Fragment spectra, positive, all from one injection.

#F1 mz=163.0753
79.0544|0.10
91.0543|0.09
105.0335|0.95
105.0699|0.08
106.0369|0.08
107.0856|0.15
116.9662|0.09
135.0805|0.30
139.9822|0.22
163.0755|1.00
Ion formula C10H11O2+; adduct and structure open. It comes off at 102 s.
Annotated peaks: 79.0544 C6H7+ loss of C4H4O2; 91.0543 C7H7+ loss of C3H4O2; 105.0335 C7H5O+ loss of C3H6O; 105.0699 C8H9+ loss of C2H2O2; 107.0856 C8H11+ loss of C2O2; 135.0805 C9H11O+ loss of CO; 163.0755 C10H11O2+ (precursor)
Ranked candidates for C10H10O2 [M+H]+: Allyl benzoate, C=CCOC(=O)c1ccccc1, p=0.36; Benzoylacetone, CC(=O)CC(=O)c1ccccc1, p=0.10; cyclopropyl benzoate, O=C(OC1CC1)c1ccccc1, p=0.06; something else, p=0.48

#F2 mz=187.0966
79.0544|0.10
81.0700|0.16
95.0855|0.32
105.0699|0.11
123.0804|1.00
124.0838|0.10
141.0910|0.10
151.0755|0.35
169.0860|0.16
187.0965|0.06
Ion C9H15O4+, likely [M+H]+ of C9H14O4; structure open. It comes off at 100 s.
Annotated peaks: 79.0544 C6H7+; 81.0700 C6H9+; 95.0855 C7H11+ loss of C2H4O4; 105.0699 C8H9+ loss of CH6O4; 141.0910 C8H13O2+ loss of CH2O2; 151.0755 C9H11O2+ loss of 2 H2O; 169.0860 C9H13O3+ loss of H2O; 187.0965 C9H15O4+ (precursor)

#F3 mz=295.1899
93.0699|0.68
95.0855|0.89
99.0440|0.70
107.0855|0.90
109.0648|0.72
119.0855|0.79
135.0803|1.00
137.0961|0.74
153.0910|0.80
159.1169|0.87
Ion C17H27O4+, likely [M+H]+ of C17H26O4; structure open. It comes off at 137 s.
Annotated peaks: 93.0699 C7H9+; 95.0855 C7H11+; 99.0440 C5H7O2+; 107.0855 C8H11+; 109.0648 C7H9O+; 119.0855 C9H11+; 135.0803 C9H11O+; 137.0961 C9H13O+; 153.0910 C9H13O2+; 159.1169 C12H15+

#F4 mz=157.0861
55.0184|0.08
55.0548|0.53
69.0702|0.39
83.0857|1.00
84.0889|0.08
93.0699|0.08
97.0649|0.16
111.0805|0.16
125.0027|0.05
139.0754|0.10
Ion formula C8H13O3+; adduct and structure open. It comes off at 118 s.
Annotated peaks: 55.0184 C3H3O+; 55.0548 C4H7+; 69.0702 C5H9+ loss of C3H4O3; 83.0857 C6H11+ loss of C2H2O3; 93.0699 C7H9+ loss of CH2O2 + H2O; 97.0649 C6H9O+ loss of C2H4O2; 111.0805 C7H11O+ loss of CH2O2; 139.0754 C8H11O2+ loss of H2O

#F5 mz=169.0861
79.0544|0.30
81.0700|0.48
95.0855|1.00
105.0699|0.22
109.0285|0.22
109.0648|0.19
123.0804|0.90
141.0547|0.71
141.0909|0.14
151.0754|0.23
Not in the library, but it fragments like Terrein (CCCC1CC(=O)C(=O)C1=O) offset by +14.0157 = +CH2. So [M+H]+ of C9H12O3. The formula is firmer than the structure. It comes off at 109 s.
Annotated peaks: 79.0544 C6H7+ loss of C3H6O3; 81.0700 C6H9+ loss of C3H4O3; 95.0855 C7H11+ loss of C2H2O3; 105.0699 C8H9+ loss of CH2O2 + H2O; 109.0285 C6H5O2+ loss of C3H8O; 109.0648 C7H9O+ loss of C2H4O2; 141.0909 C8H13O2+ loss of CO; 151.0754 C9H11O2+ loss of H2O

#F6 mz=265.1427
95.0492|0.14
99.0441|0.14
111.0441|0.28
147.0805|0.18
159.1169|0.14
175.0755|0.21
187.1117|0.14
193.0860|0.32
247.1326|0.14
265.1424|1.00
Ion formula C15H21O4+; adduct and structure open. It comes off at 108 s.
Annotated peaks: 95.0492 C6H7O+; 99.0441 C5H7O2+; 111.0441 C6H7O2+; 147.0805 C10H11O+; 159.1169 C12H15+; 175.0755 C11H11O2+ loss of C4H10O2; 187.1117 C13H15O+ loss of C2H6O3; 193.0860 C11H13O3+ loss of C4H8O; 247.1326 C15H19O3+ loss of H2O; 265.1424 C15H21O4+ (precursor)

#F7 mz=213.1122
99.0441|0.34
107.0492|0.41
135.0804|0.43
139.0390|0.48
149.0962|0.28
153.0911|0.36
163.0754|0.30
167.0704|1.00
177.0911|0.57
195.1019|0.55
Ion formula C11H17O4+; adduct and structure open. It comes off at 111 s.
Annotated peaks: 99.0441 C5H7O2+; 107.0492 C7H7O+; 135.0804 C9H11O+ loss of C2H6O3; 139.0390 C7H7O3+ loss of C4H10O; 149.0962 C10H13O+ loss of CH2O2 + H2O; 153.0911 C9H13O2+ loss of C2H4O2; 163.0754 C10H11O2+ loss of CH6O2; 167.0704 C9H11O3+ loss of C2H6O; 177.0911 C11H13O2+ loss of 2 H2O; 195.1019 C11H15O3+ loss of H2O

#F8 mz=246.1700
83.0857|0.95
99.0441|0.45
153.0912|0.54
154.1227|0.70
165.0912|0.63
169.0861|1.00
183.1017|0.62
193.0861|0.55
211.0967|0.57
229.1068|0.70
Ion formula C12H24NO4+; adduct and structure open. It comes off at 111 s.
Annotated peaks: 83.0857 C6H11+; 99.0441 C5H7O2+; 153.0912 C9H13O2+ loss of C3H11NO2; 154.1227 C9H16NO+ loss of C3H8O3; 165.0912 C10H13O2+ loss of C2H11NO2; 169.0861 C9H13O3+ loss of C3H11NO; 183.1017 C10H15O3+ loss of C2H9NO

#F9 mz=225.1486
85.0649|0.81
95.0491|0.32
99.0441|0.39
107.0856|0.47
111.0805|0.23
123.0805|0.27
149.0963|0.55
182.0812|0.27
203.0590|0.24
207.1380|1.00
Ion formula C13H21O3+; adduct and structure open. It comes off at 96 s.
Annotated peaks: 85.0649 C5H9O+; 95.0491 C6H7O+; 99.0441 C5H7O2+; 107.0856 C8H11+; 111.0805 C7H11O+; 149.0963 C10H13O+ loss of C3H8O2; 207.1380 C13H19O2+ loss of H2O

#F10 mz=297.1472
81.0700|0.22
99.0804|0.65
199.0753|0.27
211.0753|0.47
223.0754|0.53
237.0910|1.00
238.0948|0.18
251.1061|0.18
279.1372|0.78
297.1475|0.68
Ion C19H21O3+, likely [M+H]+ of C19H20O3; structure open. It comes off at 141 s.
Annotated peaks: 81.0700 C6H9+; 99.0804 C6H11O+; 199.0753 C13H11O2+ loss of C6H10O; 211.0753 C14H11O2+ loss of C5H10O; 223.0754 C15H11O2+ loss of C4H10O; 237.0910 C16H13O2+ loss of C3H8O; 251.1061 C17H15O2+ loss of C2H6O; 279.1372 C19H19O2+ loss of H2O; 297.1475 C19H21O3+ (precursor)
Ranked candidates for C19H20O3 [M+H]+: acerogenin E, O=C1CCCCc2ccc(O)c(c2)-c2cc(ccc2O)CC1, p=0.17; something else, p=0.83

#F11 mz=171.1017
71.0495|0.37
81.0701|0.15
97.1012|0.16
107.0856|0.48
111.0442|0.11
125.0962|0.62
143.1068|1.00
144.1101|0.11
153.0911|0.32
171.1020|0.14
Ion formula C9H15O3+; adduct and structure open. It comes off at 120 s.
Annotated peaks: 71.0495 C4H7O+; 81.0701 C6H9+ loss of C3H6O3; 97.1012 C7H13+ loss of C2H2O3; 107.0856 C8H11+ loss of CH2O2 + H2O; 111.0442 C6H7O2+ loss of C3H8O; 143.1068 C8H15O2+ loss of CO; 153.0911 C9H13O2+ loss of H2O; 171.1020 C9H15O3+ (precursor)

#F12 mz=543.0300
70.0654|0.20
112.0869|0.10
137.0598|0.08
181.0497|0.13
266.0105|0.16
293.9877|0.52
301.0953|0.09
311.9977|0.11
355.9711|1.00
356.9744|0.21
Not annotated. It comes off at 144 s.

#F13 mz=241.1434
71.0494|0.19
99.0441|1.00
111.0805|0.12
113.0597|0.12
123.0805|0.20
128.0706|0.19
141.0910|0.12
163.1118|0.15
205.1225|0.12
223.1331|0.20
Ion formula C13H21O4+; adduct and structure open. It comes off at 116 s.
Annotated peaks: 71.0494 C4H7O+; 99.0441 C5H7O2+; 111.0805 C7H11O+; 113.0597 C6H9O2+; 141.0910 C8H13O2+; 163.1118 C11H15O+ loss of C2H6O3; 205.1225 C13H17O2+ loss of 2 H2O; 223.1331 C13H19O3+ loss of H2O

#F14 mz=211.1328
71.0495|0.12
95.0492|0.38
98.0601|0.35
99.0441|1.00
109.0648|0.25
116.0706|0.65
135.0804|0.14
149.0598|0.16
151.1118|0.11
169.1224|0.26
Ion formula C12H19O3+; adduct and structure open. It comes off at 98 s.
Annotated peaks: 71.0495 C4H7O+; 95.0492 C6H7O+; 99.0441 C5H7O2+; 109.0648 C7H9O+; 135.0804 C9H11O+ loss of C3H8O2; 149.0598 C9H9O2+ loss of C3H10O; 151.1118 C10H15O+ loss of C2H4O2; 169.1224 C10H17O2+ loss of C2H2O

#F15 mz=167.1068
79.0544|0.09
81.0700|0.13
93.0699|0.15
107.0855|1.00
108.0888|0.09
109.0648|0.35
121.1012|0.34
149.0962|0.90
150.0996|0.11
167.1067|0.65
Ion formula C10H15O2+; adduct and structure open. May be an in-source fragment. It comes off at 119 s.
Annotated peaks: 79.0544 C6H7+ loss of C4H8O2; 81.0700 C6H9+ loss of C4H6O2; 93.0699 C7H9+ loss of C3H6O2; 107.0855 C8H11+ loss of C2H4O2; 109.0648 C7H9O+ loss of C3H6O; 149.0962 C10H13O+ loss of H2O; 167.1067 C10H15O2+ (precursor)

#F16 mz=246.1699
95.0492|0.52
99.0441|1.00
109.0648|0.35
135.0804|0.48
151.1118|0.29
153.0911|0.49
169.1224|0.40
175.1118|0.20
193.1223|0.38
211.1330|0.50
Ion C12H24NO4+, likely [M+NH4]+ of C12H20O4; structure open. It comes off at 100 s.
Annotated peaks: 95.0492 C6H7O+; 99.0441 C5H7O2+; 109.0648 C7H9O+; 135.0804 C9H11O+; 151.1118 C10H15O+ loss of C2H9NO3; 153.0911 C9H13O2+ loss of C3H11NO2; 169.1224 C10H17O2+ loss of C2H7NO2; 175.1118 C12H15O+ loss of H9NO3; 193.1223 C12H17O2+ loss of 2 H2O + NH3; 211.1330 C12H19O3+ loss of H2O + NH3

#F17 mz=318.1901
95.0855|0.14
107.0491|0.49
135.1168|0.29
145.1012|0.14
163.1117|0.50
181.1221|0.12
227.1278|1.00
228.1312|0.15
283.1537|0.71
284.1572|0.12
Ion C15H28NO6+, likely [M+NH4]+ of C15H24O6; structure open. It comes off at 150 s.
Annotated peaks: 95.0855 C7H11+; 107.0491 C7H7O+; 135.1168 C10H15+; 145.1012 C11H13+; 163.1117 C11H15O+; 181.1221 C11H17O2+; 227.1278 C12H19O4+ loss of C3H9NO2; 283.1537 C15H23O5+ loss of H2O + NH3

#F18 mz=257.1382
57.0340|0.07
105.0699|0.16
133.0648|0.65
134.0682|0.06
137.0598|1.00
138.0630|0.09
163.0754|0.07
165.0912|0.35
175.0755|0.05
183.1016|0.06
Ion formula C13H21O5+; adduct and structure open. Likely class: Phenol ethers. It comes off at 99 s.
Annotated peaks: 57.0340 C3H5O+; 105.0699 C8H9+; 133.0648 C9H9O+; 137.0598 C8H9O2+; 163.0754 C10H11O2+ loss of C3H10O3; 165.0912 C10H13O2+ loss of C3H8O3; 175.0755 C11H11O2+ loss of C2H10O3; 183.1016 C10H15O3+ loss of C3H6O2

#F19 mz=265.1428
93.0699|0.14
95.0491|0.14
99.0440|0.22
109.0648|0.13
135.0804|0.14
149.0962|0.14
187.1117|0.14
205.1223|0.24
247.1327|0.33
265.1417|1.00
Ion formula C15H21O4+; adduct and structure open. It comes off at 149 s.
Annotated peaks: 93.0699 C7H9+; 95.0491 C6H7O+; 99.0440 C5H7O2+; 109.0648 C7H9O+; 135.0804 C9H11O+; 149.0962 C10H13O+; 187.1117 C13H15O+ loss of C2H6O3; 205.1223 C13H17O2+ loss of C2H4O2; 247.1327 C15H19O3+ loss of H2O; 265.1417 C15H21O4+ (precursor)

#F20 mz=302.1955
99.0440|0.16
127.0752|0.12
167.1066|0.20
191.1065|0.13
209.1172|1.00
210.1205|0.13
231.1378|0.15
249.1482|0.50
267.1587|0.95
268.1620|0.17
Ion C15H28NO5+, likely [M+NH4]+ of C15H24O5; structure open. It comes off at 136 s.
Annotated peaks: 99.0440 C5H7O2+; 127.0752 C7H11O2+; 167.1066 C10H15O2+; 191.1065 C12H15O2+; 209.1172 C12H17O3+ loss of C3H11NO2; 231.1378 C15H19O2+ loss of H9NO3; 249.1482 C15H21O3+ loss of 2 H2O + NH3; 267.1587 C15H23O4+ loss of H2O + NH3

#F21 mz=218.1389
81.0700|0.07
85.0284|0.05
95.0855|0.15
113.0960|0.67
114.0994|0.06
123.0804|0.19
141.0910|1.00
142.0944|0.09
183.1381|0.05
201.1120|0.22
Ion C10H20NO4+, likely [M+NH4]+ of C10H16O4; structure open. It comes off at 148 s.
Annotated peaks: 81.0700 C6H9+; 85.0284 C4H5O2+; 95.0855 C7H11+; 113.0960 C7H13O+; 141.0910 C8H13O2+ loss of C2H7NO2; 201.1120 C10H17O4+ loss of NH3

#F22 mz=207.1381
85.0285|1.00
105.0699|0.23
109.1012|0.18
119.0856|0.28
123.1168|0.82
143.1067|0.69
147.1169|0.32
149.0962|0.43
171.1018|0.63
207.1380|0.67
Ion formula C13H19O2+; adduct and structure open. It comes off at 102 s.
Annotated peaks: 85.0285 C4H5O2+; 105.0699 C8H9+; 109.1012 C8H13+ loss of C5H6O2; 119.0856 C9H11+ loss of C4H8O2; 123.1168 C9H15+ loss of C4H4O2; 143.1067 C8H15O2+ loss of C5H4; 147.1169 C11H15+ loss of C2H4O2; 149.0962 C10H13O+ loss of C3H6O; 207.1380 C13H19O2+ (precursor)

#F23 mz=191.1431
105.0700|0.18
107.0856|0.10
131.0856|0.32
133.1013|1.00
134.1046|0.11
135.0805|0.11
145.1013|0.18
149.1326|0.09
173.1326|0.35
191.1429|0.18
Ion formula C13H19O+; adduct and structure open. It comes off at 119 s.
Annotated peaks: 105.0700 C8H9+ loss of C5H10O; 107.0856 C8H11+ loss of C5H8O; 131.0856 C10H11+ loss of C3H8O; 133.1013 C10H13+ loss of C3H6O; 135.0805 C9H11O+ loss of C4H8; 145.1013 C11H13+ loss of C2H6O; 149.1326 C11H17+ loss of C2H2O; 173.1326 C13H17+ loss of H2O; 191.1429 C13H19O+ (precursor)

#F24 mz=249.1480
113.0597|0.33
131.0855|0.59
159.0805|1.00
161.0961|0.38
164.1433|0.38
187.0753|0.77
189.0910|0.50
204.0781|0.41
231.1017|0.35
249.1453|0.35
Ion formula C15H21O3+; adduct and structure open. It comes off at 134 s.
Annotated peaks: 113.0597 C6H9O2+; 131.0855 C10H11+; 159.0805 C11H11O+ loss of C4H10O2; 161.0961 C11H13O+ loss of C4H8O2; 187.0753 C12H11O2+ loss of C3H10O; 189.0910 C12H13O2+ loss of C3H8O

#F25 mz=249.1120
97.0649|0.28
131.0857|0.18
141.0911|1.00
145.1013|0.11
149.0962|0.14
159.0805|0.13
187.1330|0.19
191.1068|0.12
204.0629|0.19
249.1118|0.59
Ion formula C14H17O4+; adduct and structure open. It comes off at 119 s.
Annotated peaks: 97.0649 C6H9O+; 131.0857 C10H11+; 141.0911 C8H13O2+; 145.1013 C11H13+; 149.0962 C10H13O+; 159.0805 C11H11O+ loss of C3H6O3; 191.1068 C12H15O2+ loss of C2H2O2; 249.1118 C14H17O4+ (precursor)

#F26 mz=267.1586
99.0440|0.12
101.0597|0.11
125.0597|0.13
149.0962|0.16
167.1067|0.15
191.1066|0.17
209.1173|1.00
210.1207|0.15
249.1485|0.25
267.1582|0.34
Ion formula C15H23O4+; adduct and structure open. It comes off at 134 s.
Annotated peaks: 99.0440 C5H7O2+; 101.0597 C5H9O2+; 125.0597 C7H9O2+; 149.0962 C10H13O+; 167.1067 C10H15O2+; 191.1066 C12H15O2+ loss of C3H8O2; 209.1173 C12H17O3+ loss of C3H6O; 249.1485 C15H21O3+ loss of H2O; 267.1582 C15H23O4+ (precursor)

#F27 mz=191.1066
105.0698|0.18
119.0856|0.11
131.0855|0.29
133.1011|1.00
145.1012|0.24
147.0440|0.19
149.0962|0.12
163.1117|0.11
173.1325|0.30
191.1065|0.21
Ion formula C12H15O2+; adduct and structure open. It comes off at 138 s.
Annotated peaks: 105.0698 C8H9+ loss of C4H6O2; 119.0856 C9H11+ loss of C3H4O2; 131.0855 C10H11+ loss of C2H4O2; 133.1011 C10H13+ loss of C2H2O2; 145.1012 C11H13+ loss of CH2O2; 147.0440 C9H7O2+ loss of C3H8; 149.0962 C10H13O+ loss of C2H2O; 163.1117 C11H15O+ loss of CO; 191.1065 C12H15O2+ (precursor)

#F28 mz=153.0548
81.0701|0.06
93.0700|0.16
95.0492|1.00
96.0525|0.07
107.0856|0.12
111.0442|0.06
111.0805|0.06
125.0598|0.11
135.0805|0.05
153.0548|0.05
Ion formula C8H9O3+; adduct and structure open. May be an in-source fragment. It comes off at 96 s.
Annotated peaks: 81.0701 C6H9+ loss of C2O3; 95.0492 C6H7O+ loss of C2H2O2; 111.0442 C6H7O2+ loss of C2H2O; 125.0598 C7H9O2+ loss of CO; 153.0548 C8H9O3+ (precursor)

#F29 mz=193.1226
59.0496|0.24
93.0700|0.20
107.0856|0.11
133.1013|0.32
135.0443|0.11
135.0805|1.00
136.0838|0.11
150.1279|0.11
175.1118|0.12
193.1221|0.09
Ion formula C12H17O2+; adduct and structure open. It comes off at 102 s.
Annotated peaks: 59.0496 C3H7O+; 93.0700 C7H9+; 107.0856 C8H11+ loss of C4H6O2; 133.1013 C10H13+ loss of C2H4O2; 135.0443 C8H7O2+ loss of C4H10; 135.0805 C9H11O+ loss of C3H6O; 175.1118 C12H15O+ loss of H2O; 193.1221 C12H17O2+ (precursor)

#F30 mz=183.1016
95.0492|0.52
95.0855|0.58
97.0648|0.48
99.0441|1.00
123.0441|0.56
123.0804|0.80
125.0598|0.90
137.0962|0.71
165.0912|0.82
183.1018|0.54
Ion formula C10H15O3+; adduct and structure open. It comes off at 126 s.
Annotated peaks: 95.0492 C6H7O+ loss of C4H8O2; 95.0855 C7H11+ loss of C3H4O3; 97.0648 C6H9O+ loss of C4H6O2; 99.0441 C5H7O2+ loss of C5H8O; 123.0441 C7H7O2+ loss of C3H8O; 125.0598 C7H9O2+ loss of C3H6O; 137.0962 C9H13O+ loss of CH2O2; 165.0912 C10H13O2+ loss of H2O; 183.1018 C10H15O3+ (precursor)

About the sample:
Sample origin: Homo sapiens
MS platform: Q Exactive
Material: oral cavity swab
Method: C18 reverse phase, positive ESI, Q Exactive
Time: day 4
Extract: ethanol-water (9:1)
Repository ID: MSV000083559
